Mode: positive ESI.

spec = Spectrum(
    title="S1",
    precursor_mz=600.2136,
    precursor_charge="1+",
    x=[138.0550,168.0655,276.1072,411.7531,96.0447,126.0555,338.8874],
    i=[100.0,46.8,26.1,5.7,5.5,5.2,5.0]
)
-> Ion formula C23H38NO17+; adduct and structure open. Elutes at 113 s.
Peak assignments: 96.0447: C5H6NO+ | 126.0555: C6H8NO2+ | 138.0550: C7H8NO2+ | 168.0655: C8H10NO3+

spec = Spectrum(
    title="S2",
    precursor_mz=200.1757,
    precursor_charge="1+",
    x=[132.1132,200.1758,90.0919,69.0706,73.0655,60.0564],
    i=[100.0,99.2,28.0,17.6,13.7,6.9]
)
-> Ion C10H22N3O+, likely [M+H]+ of C10H21N3O; structure open. Likely class: Organonitrogen compounds. Elutes at 114 s.
Peak assignments: 69.0706: C5H9+ (loss of C5H13N3O) | 73.0655: C4H9O+ (loss of C6H13N3) | 90.0919: C4H12NO+ (loss of C6H10N2) | 132.1132: C5H14N3O+ (loss of C5H8) | 200.1758: C10H22N3O+ (precursor)
Candidates for C10H21N3O [M+H]+, with the chance of each: CC(C)=CCNC(=N)NCCCCO (in silico) (13%) | CC(C)=CCN(CCCCO)C(=N)N (in silico) (3%) | other (84%)

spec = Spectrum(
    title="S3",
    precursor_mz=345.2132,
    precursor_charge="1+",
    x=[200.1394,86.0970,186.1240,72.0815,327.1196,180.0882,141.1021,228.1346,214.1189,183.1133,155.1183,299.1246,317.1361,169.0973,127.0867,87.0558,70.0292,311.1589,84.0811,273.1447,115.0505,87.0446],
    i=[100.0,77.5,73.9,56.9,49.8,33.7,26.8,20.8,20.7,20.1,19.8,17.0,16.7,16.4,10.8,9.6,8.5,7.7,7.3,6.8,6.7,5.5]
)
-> Ion C15H29N4O5+, likely [M+H]+ of C15H28N4O5; structure open. Elutes at 116 s.
Peak assignments: 70.0292: C3H4NO+ | 72.0815: C4H10N+ | 84.0811: C5H10N+ | 86.0970: C5H12N+ | 87.0446: C4H7O2+ | 87.0558: C3H7N2O+ | 115.0505: C4H7N2O2+ | 127.0867: C6H11N2O+ | 141.1021: C7H13N2O+ | 155.1183: C8H15N2O+ (loss of C7H14N2O4) | 169.0973: C8H13N2O2+ (loss of C7H16N2O3) | 183.1133: C9H15N2O2+ (loss of C6H14N2O3) | 186.1240: C8H16N3O2+ (loss of C7H13NO3) | 200.1394: C9H18N3O2+ (loss of C6H11NO3) | 214.1189: C9H16N3O3+ (loss of C6H13NO2) | 228.1346: C10H18N3O3+ (loss of C5H11NO2) | 273.1447: C12H21N2O5+ (loss of C3H8N2)

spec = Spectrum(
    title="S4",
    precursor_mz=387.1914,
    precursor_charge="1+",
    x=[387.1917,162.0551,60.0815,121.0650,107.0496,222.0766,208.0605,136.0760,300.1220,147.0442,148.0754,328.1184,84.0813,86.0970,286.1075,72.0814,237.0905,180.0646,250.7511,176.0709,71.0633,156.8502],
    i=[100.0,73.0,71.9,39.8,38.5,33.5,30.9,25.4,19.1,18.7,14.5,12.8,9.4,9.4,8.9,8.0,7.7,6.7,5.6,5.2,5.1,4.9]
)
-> Ion C21H27N2O5+, likely [M]+ of C21H27N2O5; structure open. Likely class: Carboxylic acids and derivatives. Elutes at 118 s.
Peak assignments: 60.0815: C3H10N+ | 72.0814: C4H10N+ | 84.0813: C5H10N+ | 86.0970: C5H12N+ | 107.0496: C7H7O+ | 121.0650: C8H9O+ | 136.0760: C8H10NO+ | 147.0442: C9H7O2+ | 148.0754: C9H10NO+ | 162.0551: C9H8NO2+ | 176.0709: C10H10NO2+ | 208.0605: C10H10NO4+ (loss of C11H17NO) | 222.0766: C11H12NO4+ (loss of C10H15NO) | 237.0905: C16H13O2+ (loss of C5H14N2O3) | 286.1075: C16H16NO4+ (loss of C5H11NO) | 328.1184: C18H18NO5+ (loss of C3H9N) | 387.1917: C21H27N2O5+ (precursor)
Candidates for C21H27N2O5 [M]+, with the chance of each: C[N+](C)(C)C(Cc1ccc(O)cc1)C(=O)NC(Cc1ccc(O)cc1)C(=O)O (in silico) (22%) | other (78%)

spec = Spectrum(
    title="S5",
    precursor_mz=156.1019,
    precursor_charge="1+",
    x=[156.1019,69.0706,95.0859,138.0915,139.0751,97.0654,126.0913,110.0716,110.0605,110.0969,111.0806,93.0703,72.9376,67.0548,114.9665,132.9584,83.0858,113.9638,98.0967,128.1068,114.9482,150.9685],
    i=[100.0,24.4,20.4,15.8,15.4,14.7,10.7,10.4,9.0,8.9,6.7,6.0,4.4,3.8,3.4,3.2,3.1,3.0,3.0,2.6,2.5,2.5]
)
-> Ion formula C8H14NO2+; adduct and structure open. Elutes at 121 s.
Peak assignments: 67.0548: C5H7+ (loss of C3H7NO2) | 69.0706: C5H9+ (loss of C3H5NO2) | 83.0858: C6H11+ (loss of C2H3NO2) | 93.0703: C7H9+ (loss of CH5NO2) | 95.0859: C7H11+ (loss of CH3NO2) | 97.0654: C6H9O+ (loss of C2H5NO) | 98.0967: C6H12N+ (loss of C2H2O2) | 110.0605: C6H8NO+ (loss of C2H6O) | 110.0969: C7H12N+ (loss of CH2O2) | 111.0806: C7H11O+ (loss of CH3NO) | 126.0913: C7H12NO+ (loss of CH2O) | 128.1068: C7H14NO+ (loss of CO) | 138.0915: C8H12NO+ (loss of H2O) | 139.0751: C8H11O2+ (loss of NH3) | 156.1019: C8H14NO2+ (precursor)

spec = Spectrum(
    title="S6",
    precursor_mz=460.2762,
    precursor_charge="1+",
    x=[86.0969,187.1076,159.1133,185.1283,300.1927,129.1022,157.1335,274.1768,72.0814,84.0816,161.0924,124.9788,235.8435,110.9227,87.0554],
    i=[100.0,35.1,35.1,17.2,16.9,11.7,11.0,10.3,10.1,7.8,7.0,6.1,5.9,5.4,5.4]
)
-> Ion C20H38N5O7+, likely [M+H]+ of C20H37N5O7; structure open. Likely class: Carboxylic acids and derivatives. Elutes at 122 s.
Peak assignments: 72.0814: C4H10N+ | 84.0816: C5H10N+ | 86.0969: C5H12N+ | 87.0554: C3H7N2O+ | 129.1022: C6H13N2O+ | 157.1335: C8H17N2O+ | 159.1133: C7H15N2O2+ | 161.0924: C6H13N2O3+ | 185.1283: C9H17N2O2+ | 187.1076: C8H15N2O3+ | 274.1768: C12H24N3O4+ (loss of C8H14N2O3) | 300.1927: C14H26N3O4+ (loss of C6H12N2O3)
Candidates for C20H37N5O7 [M+H]+, with the chance of each: CCC(C)C(NC(=O)C(NC(=O)C(N)CO)C(C)C)C(=O)NC(C)C(=O)NC(C)C(=O)O (in silico) (11%) | other (89%)

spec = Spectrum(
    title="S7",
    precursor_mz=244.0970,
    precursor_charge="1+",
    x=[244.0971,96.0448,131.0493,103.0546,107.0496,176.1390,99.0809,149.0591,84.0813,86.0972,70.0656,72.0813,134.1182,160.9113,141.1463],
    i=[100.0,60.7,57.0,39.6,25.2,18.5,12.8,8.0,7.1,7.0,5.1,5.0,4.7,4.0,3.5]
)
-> Ion formula C14H14NO3+; adduct and structure open. Elutes at 126 s.
Peak assignments: 70.0656: C4H8N+ (loss of C10H6O3) | 96.0448: C5H6NO+ (loss of C9H8O2) | 103.0546: C8H7+ (loss of C6H7NO3) | 107.0496: C7H7O+ (loss of C7H7NO2) | 131.0493: C9H7O+ (loss of C5H7NO2) | 149.0591: C9H9O2+ (loss of C5H5NO) | 244.0971: C14H14NO3+ (precursor)
Candidates for C14H14NO3 [M]+, with the chance of each: 2-(3-hydroxypyridin-1-ium-1-yl)-3-phenylpropanoate, O=C(O)C(Cc1ccccc1)[n+]1cccc(O)c1 (30%) | other (70%)

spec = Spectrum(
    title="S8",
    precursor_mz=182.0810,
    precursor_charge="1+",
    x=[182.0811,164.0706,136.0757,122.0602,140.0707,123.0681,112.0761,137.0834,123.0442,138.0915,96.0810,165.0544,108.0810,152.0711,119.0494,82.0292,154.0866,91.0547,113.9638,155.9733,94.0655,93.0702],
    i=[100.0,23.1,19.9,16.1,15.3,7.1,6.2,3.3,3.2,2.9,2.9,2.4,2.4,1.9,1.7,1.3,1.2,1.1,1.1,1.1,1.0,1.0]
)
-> Ion formula C9H12NO3+; adduct and structure open. May be an in-source fragment. Elutes at 126 s.
Peak assignments: 82.0292: C4H4NO+ (loss of C5H8O2) | 91.0547: C7H7+ (loss of C2H5NO3) | 93.0702: C7H9+ (loss of C2H3NO3) | 94.0655: C6H8N+ (loss of C3H4O3) | 96.0810: C6H10N+ (loss of C3H2O3) | 108.0810: C7H10N+ (loss of C2H2O3) | 112.0761: C6H10NO+ (loss of C3H2O2) | 119.0494: C8H7O+ (loss of CH5NO2) | 122.0602: C7H8NO+ (loss of C2H4O2) | 123.0442: C7H7O2+ (loss of C2H5NO) | 123.0681: C7H9NO+• | 136.0757: C8H10NO+ (loss of CH2O2) | 137.0834: C8H11NO+• | 138.0915: C8H12NO+ (loss of CO2) | 140.0707: C7H10NO2+ (loss of C2H2O) | 152.0711: C8H10NO2+ (loss of CH2O) | 154.0866: C8H12NO2+ (loss of CO) | 164.0706: C9H10NO2+ (loss of H2O) | 165.0544: C9H9O3+ (loss of NH3) | 182.0811: C9H12NO3+ (precursor)

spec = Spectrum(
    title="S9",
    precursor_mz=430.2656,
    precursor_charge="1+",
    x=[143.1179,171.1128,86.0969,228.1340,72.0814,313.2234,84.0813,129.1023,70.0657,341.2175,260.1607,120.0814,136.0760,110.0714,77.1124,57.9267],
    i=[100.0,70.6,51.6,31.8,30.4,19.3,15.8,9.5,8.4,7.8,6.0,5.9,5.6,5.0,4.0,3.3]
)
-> Ion C19H36N5O6+, likely [M+H]+ of C19H35N5O6; structure open. Likely class: Polypeptides. Elutes at 127 s.
Peak assignments: 70.0657: C4H8N+ | 72.0814: C4H10N+ | 84.0813: C5H10N+ | 86.0969: C5H12N+ | 110.0714: C5H8N3+ | 120.0814: C8H10N+ | 129.1023: C6H13N2O+ | 136.0760: C8H10NO+ | 143.1179: C7H15N2O+ | 171.1128: C8H15N2O2+ | 228.1340: C10H18N3O3+ | 260.1607: C11H22N3O4+ (loss of C8H14N2O2) | 313.2234: C15H29N4O3+ (loss of C4H7NO3)

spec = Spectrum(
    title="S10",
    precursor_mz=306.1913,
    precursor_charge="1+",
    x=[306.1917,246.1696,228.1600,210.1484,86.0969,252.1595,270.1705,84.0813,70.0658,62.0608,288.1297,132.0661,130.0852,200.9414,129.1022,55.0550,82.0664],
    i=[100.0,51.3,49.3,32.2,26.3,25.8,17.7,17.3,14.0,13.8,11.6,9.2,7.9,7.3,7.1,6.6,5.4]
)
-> Ion C14H28NO6+, likely [M+H]+ of C14H27NO6; structure open. Elutes at 129 s.
Peak assignments: 55.0550: C4H7+ | 62.0608: C2H8NO+ | 70.0658: C4H8N+ | 84.0813: C5H10N+ | 86.0969: C5H12N+ | 132.0661: C5H10NO3+ (loss of C9H18O3) | 210.1484: C12H20NO2+ (loss of C2H8O4) | 228.1600: C12H22NO3+ (loss of C2H6O3) | 246.1696: C12H24NO4+ (loss of C2H4O2) | 252.1595: C14H22NO3+ (loss of 3 H2O) | 270.1705: C14H24NO4+ (loss of 2 H2O) | 306.1917: C14H28NO6+ (precursor)

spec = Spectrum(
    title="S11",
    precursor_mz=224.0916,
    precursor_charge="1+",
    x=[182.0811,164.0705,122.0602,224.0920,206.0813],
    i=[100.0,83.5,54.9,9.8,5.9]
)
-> Ion C11H14NO4+, likely [M+H]+ of C11H13NO4; structure open. Likely class: Phenylpropanoic acids. Elutes at 130 s.
Peak assignments: 122.0602: C7H8NO+ (loss of C4H6O3) | 164.0705: C9H10NO2+ (loss of C2H4O2) | 182.0811: C9H12NO3+ (loss of C2H2O) | 206.0813: C11H12NO3+ (loss of H2O) | 224.0920: C11H14NO4+ (precursor)
Candidates for C11H13NO4 [M+H]+, with the chance of each: 3-(3-acetamido-4-hydroxyphenyl)propanoic acid, CC(=O)Nc1cc(CCC(=O)O)ccc1O (26%) | other (74%)

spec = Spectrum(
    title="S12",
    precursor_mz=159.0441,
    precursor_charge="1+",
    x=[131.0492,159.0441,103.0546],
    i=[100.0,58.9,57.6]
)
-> Ion formula C10H7O2+; adduct and structure open. Elutes at 130 s.
Peak assignments: 103.0546: C8H7+ (loss of C2O2) | 131.0492: C9H7O+ (loss of CO) | 159.0441: C10H7O2+ (precursor)

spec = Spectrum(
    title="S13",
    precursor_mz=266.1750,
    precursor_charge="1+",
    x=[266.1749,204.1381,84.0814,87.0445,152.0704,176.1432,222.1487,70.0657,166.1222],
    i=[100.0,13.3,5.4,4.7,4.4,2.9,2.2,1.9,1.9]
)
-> Ion formula C15H24NO3+; adduct and structure open. Elutes at 130 s.
Peak assignments: 70.0657: C4H8N+ (loss of C11H16O3) | 84.0814: C5H10N+ (loss of C10H14O3) | 87.0445: C4H7O2+ (loss of C11H17NO) | 152.0704: C8H10NO2+ (loss of C7H14O) | 166.1222: C10H16NO+ (loss of C5H8O2) | 176.1432: C12H18N+ (loss of C3H6O3) | 204.1381: C13H18NO+ (loss of C2H6O2) | 222.1487: C13H20NO2+ (loss of C2H4O) | 266.1749: C15H24NO3+ (precursor)
Candidates for C15H23NO3 [M+H]+, with the chance of each: O=C1CCCC2CC3(CCC24CCCN14)OCCO3 (26%) | other (74%)

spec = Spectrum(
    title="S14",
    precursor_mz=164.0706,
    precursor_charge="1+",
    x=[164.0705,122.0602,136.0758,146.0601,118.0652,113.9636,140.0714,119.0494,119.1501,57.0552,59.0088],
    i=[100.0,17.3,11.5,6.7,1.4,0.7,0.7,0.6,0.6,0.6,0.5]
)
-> Ion formula C9H10NO2+; adduct and structure open. May be an in-source fragment. Elutes at 131 s.
Peak assignments: 118.0652: C8H8N+ (loss of CH2O2) | 122.0602: C7H8NO+ (loss of C2H2O) | 136.0758: C8H10NO+ (loss of CO) | 146.0601: C9H8NO+ (loss of H2O) | 164.0705: C9H10NO2+ (precursor)

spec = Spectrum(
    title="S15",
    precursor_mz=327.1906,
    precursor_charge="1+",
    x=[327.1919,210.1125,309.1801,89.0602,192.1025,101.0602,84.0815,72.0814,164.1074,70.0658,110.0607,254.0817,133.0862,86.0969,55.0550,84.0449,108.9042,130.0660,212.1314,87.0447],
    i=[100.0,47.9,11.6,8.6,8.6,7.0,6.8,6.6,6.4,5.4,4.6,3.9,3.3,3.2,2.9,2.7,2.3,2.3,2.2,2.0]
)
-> Ion C16H27N2O5+, likely [M+H]+ of C16H26N2O5; structure open. Elutes at 131 s.
Peak assignments: 55.0550: C4H7+ | 70.0658: C4H8N+ | 72.0814: C4H10N+ | 84.0449: C4H6NO+ | 84.0815: C5H10N+ | 86.0969: C5H12N+ | 87.0447: C4H7O2+ | 89.0602: C4H9O2+ | 101.0602: C5H9O2+ | 110.0607: C6H8NO+ | 130.0660: C9H8N+ (loss of C7H19NO5) | 133.0862: C6H13O3+ (loss of C10H14N2O2) | 164.1074: C10H14NO+ (loss of C6H13NO4) | 192.1025: C11H14NO2+ (loss of C5H13NO3) | 210.1125: C11H16NO3+ (loss of C5H11NO2) | 327.1919: C16H27N2O5+ (precursor)

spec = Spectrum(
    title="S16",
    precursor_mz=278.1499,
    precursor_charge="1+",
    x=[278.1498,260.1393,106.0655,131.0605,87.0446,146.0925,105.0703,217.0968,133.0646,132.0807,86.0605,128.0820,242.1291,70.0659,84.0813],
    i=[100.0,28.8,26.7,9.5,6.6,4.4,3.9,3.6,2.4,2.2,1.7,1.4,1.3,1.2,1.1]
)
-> Ion formula probably C14H20N3O3+. Elutes at 132 s.
Peak assignments: 70.0659: C4H8N+ | 86.0605: C4H8NO+ (loss of C10H12N2O2) | 87.0446: C4H7O2+ (loss of C10H13N3O) | 105.0703: C8H9+ (loss of C6H11N3O3) | 106.0655: C7H8N+ (loss of C7H12N2O3) | 128.0820: C5H10N3O+ (loss of C9H10O2) | 131.0605: C8H7N2+ (loss of C6H13NO3) | 132.0807: C9H10N+ (loss of C5H10N2O3) | 146.0925: C5H12N3O2+ (loss of C9H8O) | 217.0968: C12H13N2O2+ (loss of C2H7NO) | 242.1291: C14H16N3O+ (loss of 2 H2O) | 260.1393: C14H18N3O2+ (loss of H2O) | 278.1498: C14H20N3O3+ (precursor)

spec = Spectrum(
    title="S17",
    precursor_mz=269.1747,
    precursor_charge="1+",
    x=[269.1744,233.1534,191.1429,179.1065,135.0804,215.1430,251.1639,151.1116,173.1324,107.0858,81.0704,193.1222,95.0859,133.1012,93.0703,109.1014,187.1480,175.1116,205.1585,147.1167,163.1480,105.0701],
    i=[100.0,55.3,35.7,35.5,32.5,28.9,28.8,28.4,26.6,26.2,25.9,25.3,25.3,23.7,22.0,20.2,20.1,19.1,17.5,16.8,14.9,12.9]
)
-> Ion C15H25O4+, likely [M+H]+ of C15H24O4; structure open. Elutes at 135 s.
Peak assignments: 81.0704: C6H9+ (loss of C9H16O4) | 93.0703: C7H9+ (loss of C8H16O4) | 95.0859: C7H11+ (loss of C8H14O4) | 105.0701: C8H9+ (loss of C7H16O4) | 107.0858: C8H11+ (loss of C7H14O4) | 109.1014: C8H13+ (loss of C7H12O4) | 133.1012: C10H13+ (loss of C5H12O4) | 135.0804: C9H11O+ (loss of C6H14O3) | 147.1167: C11H15+ (loss of C4H10O4) | 151.1116: C10H15O+ (loss of C5H10O3) | 163.1480: C12H19+ (loss of C3H6O4) | 173.1324: C13H17+ (loss of C2H8O4) | 175.1116: C12H15O+ (loss of C3H10O3) | 179.1065: C11H15O2+ (loss of C4H10O2) | 187.1480: C14H19+ (loss of CH6O4) | 191.1429: C13H19O+ (loss of C2H6O3) | 193.1222: C12H17O2+ (loss of C3H8O2) | 205.1585: C14H21O+ (loss of CH2O2 + H2O) | 215.1430: C15H19O+ (loss of 3 H2O) | 233.1534: C15H21O2+ (loss of 2 H2O) | 251.1639: C15H23O3+ (loss of H2O) | 269.1744: C15H25O4+ (precursor)
Candidates for C15H24O4 [M+H]+, with the chance of each: Deoxydihydro-artemisinin, CC1CCC2C(C)C(O)OC3OC4(C)CCC1C32O4 (10%) | CC1CCC2C(C)COC3OC4(C)CCC1C32OO4 (3%) | other (87%)

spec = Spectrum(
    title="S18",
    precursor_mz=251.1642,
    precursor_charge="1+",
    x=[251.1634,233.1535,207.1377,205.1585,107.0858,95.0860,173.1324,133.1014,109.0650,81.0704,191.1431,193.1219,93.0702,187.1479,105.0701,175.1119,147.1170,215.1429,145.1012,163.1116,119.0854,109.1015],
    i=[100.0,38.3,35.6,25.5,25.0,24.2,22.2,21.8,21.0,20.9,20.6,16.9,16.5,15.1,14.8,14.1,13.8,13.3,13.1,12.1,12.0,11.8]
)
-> Ion formula C15H23O3+; adduct and structure open. Possibly an in-source product of S17. Elutes at 135 s.
Peak assignments: 81.0704: C6H9+ (loss of C9H14O3) | 93.0702: C7H9+ (loss of C8H14O3) | 95.0860: C7H11+ (loss of C8H12O3) | 105.0701: C8H9+ (loss of C7H14O3) | 107.0858: C8H11+ (loss of C7H12O3) | 109.0650: C7H9O+ (loss of C8H14O2) | 109.1015: C8H13+ (loss of C7H10O3) | 119.0854: C9H11+ (loss of C6H12O3) | 133.1014: C10H13+ (loss of C5H10O3) | 145.1012: C11H13+ (loss of C4H10O3) | 147.1170: C11H15+ (loss of C4H8O3) | 163.1116: C11H15O+ (loss of C4H8O2) | 173.1324: C13H17+ (loss of C2H6O3) | 175.1119: C12H15O+ (loss of C3H8O2) | 187.1479: C14H19+ (loss of CH2O2 + H2O) | 191.1431: C13H19O+ (loss of C2H4O2) | 193.1219: C12H17O2+ (loss of C3H6O) | 205.1585: C14H21O+ (loss of CH2O2) | 207.1377: C13H19O2+ (loss of C2H4O) | 215.1429: C15H19O+ (loss of 2 H2O) | 233.1535: C15H21O2+ (loss of H2O) | 251.1634: C15H23O3+ (precursor)

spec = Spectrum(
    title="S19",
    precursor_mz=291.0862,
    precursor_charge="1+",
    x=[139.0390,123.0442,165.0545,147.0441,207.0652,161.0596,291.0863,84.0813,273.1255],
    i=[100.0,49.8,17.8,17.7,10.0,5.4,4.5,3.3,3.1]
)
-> Level 2: epicatechin | C15H14O6 | [M+H]+ | Oc1cc(O)c2c(c1)OC(c1ccc(O)c(O)c1)C(O)C2 The spectrum does not separate it from 3`,4,4`,5,7-Pentahydroxyflavan (Oc1cc(O)c2c(c1)OC(c1ccc(O)c(O)c1)CC2O). Elutes at 136 s.
Peak assignments: 123.0442: C7H7O2+ (loss of C8H8O4) | 139.0390: C7H7O3+ (loss of C8H8O3) | 147.0441: C9H7O2+ (loss of C6H8O4) | 161.0596: C10H9O2+ (loss of C5H6O4) | 165.0545: C9H9O3+ (loss of C6H6O3) | 207.0652: C11H11O4+ (loss of C4H4O2) | 291.0863: C15H15O6+ (precursor)

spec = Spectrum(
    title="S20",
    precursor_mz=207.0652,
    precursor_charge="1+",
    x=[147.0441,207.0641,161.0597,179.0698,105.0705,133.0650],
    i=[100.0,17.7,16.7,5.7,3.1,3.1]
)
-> Ion formula C11H11O4+; adduct and structure open. Elutes at 137 s.
Peak assignments: 147.0441: C9H7O2+ (loss of C2H4O2) | 161.0597: C10H9O2+ (loss of CH2O2) | 179.0698: C10H11O3+ (loss of CO) | 207.0641: C11H11O4+ (precursor)
Candidates for C11H10O4 [M+H]+, with the chance of each: Cinnamic acid, p-hydroxy-, acetate, CC(=O)Oc1ccc(C=CC(=O)O)cc1 (13%) | acetyl (E)-3-(4-hydroxyphenyl)prop-2-enoate, CC(=O)OC(=O)C=Cc1ccc(O)cc1 (3%) | other (84%)

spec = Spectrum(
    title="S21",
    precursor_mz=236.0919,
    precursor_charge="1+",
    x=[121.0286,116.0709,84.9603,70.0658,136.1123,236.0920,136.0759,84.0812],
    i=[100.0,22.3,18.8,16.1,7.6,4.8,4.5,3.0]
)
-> Ion C12H14NO4+, likely [M+H]+ of C12H13NO4; structure open. Elutes at 138 s.
Peak assignments: 70.0658: C4H8N+ (loss of C8H6O4) | 116.0709: C5H10NO2+ (loss of C7H4O2) | 121.0286: C7H5O2+ (loss of C5H9NO2) | 136.0759: C8H10NO+ (loss of C4H4O3) | 136.1123: C9H14N+ (loss of C3O4) | 236.0920: C12H14NO4+ (precursor)

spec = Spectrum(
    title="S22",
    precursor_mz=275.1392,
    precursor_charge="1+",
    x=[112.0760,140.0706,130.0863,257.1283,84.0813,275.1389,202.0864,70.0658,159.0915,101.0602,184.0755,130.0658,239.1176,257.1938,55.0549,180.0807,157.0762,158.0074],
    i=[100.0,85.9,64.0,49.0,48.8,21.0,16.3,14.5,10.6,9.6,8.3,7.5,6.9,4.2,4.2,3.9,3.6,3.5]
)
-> Ion C15H19N2O3+, likely [M+H]+ of C15H18N2O3; structure open. Elutes at 138 s.
Peak assignments: 55.0549: C4H7+ | 70.0658: C4H8N+ | 84.0813: C5H10N+ (loss of C10H9NO3) | 101.0602: C5H9O2+ (loss of C10H10N2O) | 112.0760: C6H10NO+ (loss of C9H9NO2) | 130.0658: C9H8N+ (loss of C6H11NO3) | 130.0863: C6H12NO2+ (loss of C9H7NO) | 140.0706: C7H10NO2+ (loss of C8H9NO) | 159.0915: C10H11N2+ (loss of C5H8O3) | 184.0755: C12H10NO+ (loss of C3H9NO2) | 202.0864: C12H12NO2+ (loss of C3H7NO) | 239.1176: C15H15N2O+ (loss of 2 H2O) | 257.1283: C15H17N2O2+ (loss of H2O) | 275.1389: C15H19N2O3+ (precursor)
Candidates for C15H18N2O3 [M+H]+, with the chance of each: O=C(O)CCCCNCC(=O)c1c[nH]c2ccccc12 (in silico) (10%) | other (90%)

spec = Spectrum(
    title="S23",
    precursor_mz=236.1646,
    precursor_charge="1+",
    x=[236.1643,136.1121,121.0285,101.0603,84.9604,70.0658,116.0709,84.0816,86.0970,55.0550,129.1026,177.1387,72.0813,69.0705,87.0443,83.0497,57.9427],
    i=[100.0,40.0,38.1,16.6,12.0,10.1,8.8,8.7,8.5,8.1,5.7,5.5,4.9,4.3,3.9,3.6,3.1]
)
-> Ion formula C14H22NO2+; adduct and structure open. Elutes at 141 s.
Peak assignments: 55.0550: C4H7+ (loss of C10H15NO2) | 69.0705: C5H9+ (loss of C9H13NO2) | 70.0658: C4H8N+ (loss of C10H14O2) | 72.0813: C4H10N+ (loss of C10H12O2) | 83.0497: C5H7O+ (loss of C9H15NO) | 84.0816: C5H10N+ (loss of C9H12O2) | 86.0970: C5H12N+ (loss of C9H10O2) | 87.0443: C4H7O2+ (loss of C10H15N) | 101.0603: C5H9O2+ (loss of C9H13N) | 116.0709: C5H10NO2+ (loss of C9H12) | 121.0285: C7H5O2+ (loss of C7H17N) | 136.1121: C9H14N+ (loss of C5H8O2) | 236.1643: C14H22NO2+ (precursor)
Candidates for C14H21NO2 [M+H]+, with the chance of each: 5-hydroxy-N-(4-propylphenyl)pentanamide, CCCc1ccc(NC(=O)CCCCO)cc1 (26%) | 5-hydroxy-N-(4-propan-2-ylphenyl)pentanamide, CC(C)c1ccc(NC(=O)CCCCO)cc1 (4%) | other (70%)

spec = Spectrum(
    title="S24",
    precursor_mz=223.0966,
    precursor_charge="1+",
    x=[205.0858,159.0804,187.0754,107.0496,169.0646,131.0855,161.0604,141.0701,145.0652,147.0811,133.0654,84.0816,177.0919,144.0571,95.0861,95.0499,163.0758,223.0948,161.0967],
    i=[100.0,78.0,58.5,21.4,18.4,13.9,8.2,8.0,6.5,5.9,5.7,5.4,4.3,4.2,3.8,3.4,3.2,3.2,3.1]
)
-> Ion C12H15O4+, likely [M+H]+ of C12H14O4; structure open. Elutes at 143 s.
Peak assignments: 107.0496: C7H7O+ (loss of C5H8O3) | 131.0855: C10H11+ (loss of C2H4O4) | 133.0654: C9H9O+ (loss of C3H6O3) | 141.0701: C11H9+ (loss of CH6O4) | 145.0652: C10H9O+ (loss of C2H6O3) | 147.0811: C10H11O+ (loss of C2H4O3) | 159.0804: C11H11O+ (loss of CH2O2 + H2O) | 161.0604: C10H9O2+ (loss of C2H6O2) | 169.0646: C12H9O+ (loss of 3 H2O) | 177.0919: C11H13O2+ (loss of CH2O2) | 187.0754: C12H11O2+ (loss of 2 H2O) | 205.0858: C12H13O3+ (loss of H2O) | 223.0948: C12H15O4+ (precursor)

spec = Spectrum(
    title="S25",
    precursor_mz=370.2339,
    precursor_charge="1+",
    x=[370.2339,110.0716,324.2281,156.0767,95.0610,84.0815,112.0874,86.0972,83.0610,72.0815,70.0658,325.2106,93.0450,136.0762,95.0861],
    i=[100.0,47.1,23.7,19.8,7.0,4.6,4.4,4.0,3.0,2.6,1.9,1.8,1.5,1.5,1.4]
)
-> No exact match. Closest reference: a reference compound, CCCCCCCCCCCC(=O)NC(Cc1c[nH]cn1)C(=O)O ([M+H]+ 338.2438), shifted by +31.9898 (+O2). Ion C18H32N3O5+, neutral C18H31N3O5. Likely change: two more oxygens. The formula is firmer than the structure. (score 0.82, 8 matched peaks). Elutes at 143 s.
Peak assignments: 83.0610: C4H7N2+ | 93.0450: C5H5N2+ | 95.0610: C5H7N2+ | 95.0861: C7H11+ | 110.0716: C5H8N3+ | 112.0874: C5H10N3+ | 156.0767: C6H10N3O2+ | 324.2281: C17H30N3O3+ (loss of CH2O2) | 370.2339: C18H32N3O5+ (precursor)

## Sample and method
Source: Homo sapiens
MS platform: Q Exactive
Study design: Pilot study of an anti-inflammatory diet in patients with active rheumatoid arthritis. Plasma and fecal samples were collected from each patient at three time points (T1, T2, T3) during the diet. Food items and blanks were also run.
This injection: extract: methanol-water (1:1); clinical group: rheumatoid arthritis; method: C18 reverse phase, ESI positive, Q Exactive; time: visit T3; treatment: anti-inflammatory diet; material: feces
Dataset: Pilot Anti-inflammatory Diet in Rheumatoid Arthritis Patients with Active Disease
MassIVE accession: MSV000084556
